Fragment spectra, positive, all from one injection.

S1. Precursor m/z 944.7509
944.758 (11, precursor), 892.712 (8), 891.732 (8, C54H99O9+), 891.692 (7), 874.686 (21, C56H92NO6+), 873.700 (7, C57H93O6+), 811.613 (7), 769.597 (6, C48H81O7+), 629.497 (7, C36H69O8+), 629.463 (11, C35H65O9+), 613.488 (6), 612.460 (12, C38H62NO5+), 611.465 (46, C39H63O5+), 611.432 (10), 601.510 (9), 600.537 (8, C39H70NO3+), 600.507 (29), 599.505 (100, C39H67O4+), 572.448 (7), 572.410 (16, C35H56O6+•), 571.437 (41, C36H59O5+), 533.400 (8), 532.405 (10), 531.402 (27, C33H55O5+), 491.354 (6, C33H47O3+), 337.276 (15, C24H35N+•), 293.211 (7, C18H29O3+), 145.097 (9)
Identity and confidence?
Ion formula C57H102NO9+; adduct and structure open. Class: Glycerolipids. RT = 5.2 min Energy setting: 20.

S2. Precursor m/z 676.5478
660.524 (5, C40H70NO6+), 659.520 (8, C41H71O6+), 601.510 (2), 600.507 (10, C39H68O4+•), 599.500 (24, C39H67O4+), 381.309 (2), 381.290 (8), 380.285 (27), 379.282 (100, C23H39O4+), 377.271 (4), 263.238 (8, C18H31O+), 261.220 (4), 245.218 (4), 175.147 (2), 163.149 (3), 161.134 (5), 149.133 (2), 147.118 (4, C11H15+), 137.131 (2), 135.116 (3), 133.101 (4), 123.119 (5), 121.103 (3), 119.086 (3), 117.055 (3), 109.102 (5, C8H13+), 107.086 (4)
Best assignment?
Best ion formula, uncertain: C41H74NO6+. RT = 5.4 min Energy setting: 20.

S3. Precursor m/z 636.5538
603.524 (11, C38H69NO4+•), 602.517 (45, C38H68NO4+), 601.518 (100, C39H69O4+), 341.306 (3), 340.294 (7), 339.288 (30, C21H39O3+), 338.271 (5, C20H36NO3+), 337.272 (20, C21H37O3+), 265.252 (4), 245.229 (2), 149.138 (2), 135.116 (4, C10H15+), 123.118 (5, C9H15+), 121.102 (5, C9H13+), 119.088 (2), 109.101 (10, C8H13+), 107.086 (2)
What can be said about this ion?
Ion formula C39H74NO5+; adduct and structure open. Class: Glycerolipids. RT = 5.4 min Energy setting: 20.

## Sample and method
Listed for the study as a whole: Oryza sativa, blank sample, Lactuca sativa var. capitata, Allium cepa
MS platform: Waters Xevo G2 Q-Tof
This injection: tissue: seed; cultivar: Tsurunoko; organism: Glycine max
Title: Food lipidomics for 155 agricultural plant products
